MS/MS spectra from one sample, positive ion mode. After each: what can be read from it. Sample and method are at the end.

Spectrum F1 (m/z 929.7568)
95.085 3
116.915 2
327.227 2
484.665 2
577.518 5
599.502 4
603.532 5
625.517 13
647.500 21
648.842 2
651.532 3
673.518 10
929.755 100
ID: Best ion formula, uncertain: C59H102NaO6+. Elutes at 41.7 min.

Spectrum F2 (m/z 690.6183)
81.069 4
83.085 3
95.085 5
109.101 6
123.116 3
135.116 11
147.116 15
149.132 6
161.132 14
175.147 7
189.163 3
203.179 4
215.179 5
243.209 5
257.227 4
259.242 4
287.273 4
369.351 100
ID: Fragment formulas: 369.351 C27H45+, 147.116 C11H15+. cholesteryl ester; CE 20:4; C47H76O2; [M+NH4]+. Elutes at 41.7 min.

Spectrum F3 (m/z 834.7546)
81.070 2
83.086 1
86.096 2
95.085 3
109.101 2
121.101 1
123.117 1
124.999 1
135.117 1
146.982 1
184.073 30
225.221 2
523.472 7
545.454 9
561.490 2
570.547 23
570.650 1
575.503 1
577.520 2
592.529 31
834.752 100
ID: Fragments: 592.529 C37H70NO4+, 523.472 C33H63O4+, 95.085 C7H11+. Precursor ion composition C52H100NO6+; no structure assigned. Elutes at 41.8 min.

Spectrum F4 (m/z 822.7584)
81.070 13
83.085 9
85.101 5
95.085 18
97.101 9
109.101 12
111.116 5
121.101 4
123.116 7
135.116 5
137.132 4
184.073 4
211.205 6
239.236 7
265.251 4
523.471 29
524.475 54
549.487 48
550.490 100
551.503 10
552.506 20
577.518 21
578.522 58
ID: Main product ions: 577.518 C37H69O4+, 549.487 C35H65O4+, 523.471 C33H63O4+, 95.085 C7H11+. [M+NH4]+ of TG 48:1, C51H96O6 (rule-based lipid annotation). Elutes at 41.9 min.

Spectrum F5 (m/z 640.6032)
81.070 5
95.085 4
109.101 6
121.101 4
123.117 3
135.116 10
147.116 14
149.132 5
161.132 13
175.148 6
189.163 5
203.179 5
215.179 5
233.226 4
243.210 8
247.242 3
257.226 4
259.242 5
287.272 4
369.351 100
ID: Level 3: CE 16:1 | C43H74O2 | [M+NH4]+. Elutes at 41.9 min.

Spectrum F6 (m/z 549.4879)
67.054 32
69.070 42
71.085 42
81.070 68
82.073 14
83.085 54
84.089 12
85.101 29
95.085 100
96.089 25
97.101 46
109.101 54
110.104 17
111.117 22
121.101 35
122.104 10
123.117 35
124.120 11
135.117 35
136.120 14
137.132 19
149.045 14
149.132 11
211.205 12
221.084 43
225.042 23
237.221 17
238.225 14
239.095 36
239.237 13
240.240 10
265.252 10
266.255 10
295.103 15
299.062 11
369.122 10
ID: The ion is C35H65O4+. Class: Glycerolipids. Confidence 1.00. Possibly an in-source product of F4. Elutes at 41.9 min.

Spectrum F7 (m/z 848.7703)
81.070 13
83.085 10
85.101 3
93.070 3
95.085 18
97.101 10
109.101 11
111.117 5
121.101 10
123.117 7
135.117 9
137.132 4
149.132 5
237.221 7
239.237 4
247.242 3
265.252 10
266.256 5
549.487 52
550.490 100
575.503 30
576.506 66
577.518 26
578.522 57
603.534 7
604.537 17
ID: [M+NH4]+ of TG 50:2, C53H98O6 (rule-based lipid annotation). Elutes at 42.0 min.

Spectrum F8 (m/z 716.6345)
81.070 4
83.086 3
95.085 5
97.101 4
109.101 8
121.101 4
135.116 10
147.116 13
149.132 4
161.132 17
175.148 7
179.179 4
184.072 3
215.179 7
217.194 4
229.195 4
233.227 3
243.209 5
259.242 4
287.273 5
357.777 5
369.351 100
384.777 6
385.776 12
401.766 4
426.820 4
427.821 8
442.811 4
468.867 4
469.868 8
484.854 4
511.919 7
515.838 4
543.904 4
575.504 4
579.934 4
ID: Level 3: CE 22:5 | C49H78O2 | [M+NH4]+. Elutes at 42.0 min.

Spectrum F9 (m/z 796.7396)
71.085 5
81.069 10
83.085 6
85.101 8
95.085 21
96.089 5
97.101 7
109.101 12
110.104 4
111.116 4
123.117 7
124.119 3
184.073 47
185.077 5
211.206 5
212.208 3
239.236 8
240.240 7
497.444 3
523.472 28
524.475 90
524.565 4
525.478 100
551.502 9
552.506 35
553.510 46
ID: Lipid: TG 46:0 (C49H94O6, [M+NH4]+). Elutes at 42.0 min.

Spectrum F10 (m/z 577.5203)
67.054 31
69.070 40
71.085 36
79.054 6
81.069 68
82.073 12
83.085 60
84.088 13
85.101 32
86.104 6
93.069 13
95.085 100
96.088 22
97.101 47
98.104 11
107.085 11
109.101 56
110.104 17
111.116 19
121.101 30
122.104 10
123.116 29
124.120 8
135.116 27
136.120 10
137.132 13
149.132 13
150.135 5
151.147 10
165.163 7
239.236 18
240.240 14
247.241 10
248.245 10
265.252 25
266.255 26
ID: The ion is C37H69O4+. Class: Glycerolipids. Confidence 1.00. Co-elutes with F7, which gives this ion as a fragment: possibly formed in the source. Elutes at 42.0 min.

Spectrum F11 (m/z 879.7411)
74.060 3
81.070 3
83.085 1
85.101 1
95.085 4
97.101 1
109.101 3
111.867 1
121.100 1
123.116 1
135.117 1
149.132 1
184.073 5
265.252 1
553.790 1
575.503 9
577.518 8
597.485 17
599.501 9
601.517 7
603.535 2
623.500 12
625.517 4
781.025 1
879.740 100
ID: Peaks explained: 623.500 C39H68NaO4+, 577.518 C37H69O4+, 575.503 C37H67O4+, 109.101 C8H13+, 95.085 C7H11+, 81.070 C6H9+. Ion C55H100NaO6+, likely [M+Na]+ of C55H100O6; structure open. Class: Glycerolipids. Confidence 0.95. Elutes at 42.0 min.

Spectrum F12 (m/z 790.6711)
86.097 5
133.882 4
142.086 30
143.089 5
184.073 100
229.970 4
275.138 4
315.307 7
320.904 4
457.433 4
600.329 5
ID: Assigned ions: 184.073 C5H15NO4P+, 142.086 C7H12NO2+, 86.097 C5H12N+. Level 3: PC O-37:0 | C45H92NO7P | [M+H]+. Elutes at 42.2 min.

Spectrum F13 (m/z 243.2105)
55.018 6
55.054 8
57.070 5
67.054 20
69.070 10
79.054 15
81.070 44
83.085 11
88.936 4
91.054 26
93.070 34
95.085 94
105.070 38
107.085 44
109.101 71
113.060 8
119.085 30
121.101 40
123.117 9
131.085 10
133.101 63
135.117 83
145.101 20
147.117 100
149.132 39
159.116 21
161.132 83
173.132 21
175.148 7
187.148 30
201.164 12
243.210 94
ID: The ion is C18H27+. Confidence 1.00. Elutes at 42.2 min.

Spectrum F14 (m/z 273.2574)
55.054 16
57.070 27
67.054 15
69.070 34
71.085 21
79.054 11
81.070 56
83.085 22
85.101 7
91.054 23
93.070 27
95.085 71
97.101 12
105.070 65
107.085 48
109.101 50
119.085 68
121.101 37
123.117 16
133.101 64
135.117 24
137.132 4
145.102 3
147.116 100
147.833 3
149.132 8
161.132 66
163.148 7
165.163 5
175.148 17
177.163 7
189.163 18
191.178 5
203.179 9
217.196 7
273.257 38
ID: The ion is C20H33+. Confidence 1.00. Elutes at 42.2 min.

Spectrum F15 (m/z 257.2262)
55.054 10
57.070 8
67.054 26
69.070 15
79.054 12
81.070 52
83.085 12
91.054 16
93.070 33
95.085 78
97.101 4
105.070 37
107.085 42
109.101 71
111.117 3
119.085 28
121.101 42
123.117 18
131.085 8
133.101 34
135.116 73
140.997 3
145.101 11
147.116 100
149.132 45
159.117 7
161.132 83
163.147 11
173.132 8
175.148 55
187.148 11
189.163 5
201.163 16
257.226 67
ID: The ion is C19H29+. Class: Steroids and steroid derivatives. Confidence 1.00. Elutes at 42.2 min.
Possible structures (probability): 8% Androstane-3,17-diol, CC12CCC3C(CCC4CC(O)CCC43C)C1CCC2O as [M+H-2H2O]+ | 8% CC12CCCC1C1CC=C3CC(O)CCC3(C)C1CC2 as [M+H-H2O]+ | 8% CC12CCCC=C1CCC1C2CCC2(C)C(O)CCC12 as [M+H-H2O]+ | 76% none of these

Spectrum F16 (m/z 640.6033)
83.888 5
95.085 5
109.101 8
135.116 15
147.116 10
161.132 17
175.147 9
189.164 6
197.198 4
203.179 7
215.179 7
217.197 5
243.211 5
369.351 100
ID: Main product ions: 369.351 C27H45+, 175.147 C13H19+, 161.132 C12H17+, 147.116 C11H15+, 135.116 C10H15+, 109.101 C8H13+. Level 3: CE 16:1 | C43H74O2 | [M+NH4]+. Elutes at 42.3 min.

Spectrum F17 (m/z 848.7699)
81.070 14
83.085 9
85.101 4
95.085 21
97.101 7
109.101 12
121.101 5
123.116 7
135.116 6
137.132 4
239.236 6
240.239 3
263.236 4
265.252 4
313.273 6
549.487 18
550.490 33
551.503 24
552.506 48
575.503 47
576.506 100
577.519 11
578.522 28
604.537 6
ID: triacylglycerol; TG 50:2; C53H98O6; [M+NH4]+. Elutes at 42.3 min.

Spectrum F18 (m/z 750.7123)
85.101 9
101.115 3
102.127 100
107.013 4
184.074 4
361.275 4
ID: Precursor ion composition C51H92NO2+; no structure assigned. Elutes at 42.3 min.

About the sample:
Organism or sample type: Homo sapiens
Instrument: Orbitrap Eclipse
Study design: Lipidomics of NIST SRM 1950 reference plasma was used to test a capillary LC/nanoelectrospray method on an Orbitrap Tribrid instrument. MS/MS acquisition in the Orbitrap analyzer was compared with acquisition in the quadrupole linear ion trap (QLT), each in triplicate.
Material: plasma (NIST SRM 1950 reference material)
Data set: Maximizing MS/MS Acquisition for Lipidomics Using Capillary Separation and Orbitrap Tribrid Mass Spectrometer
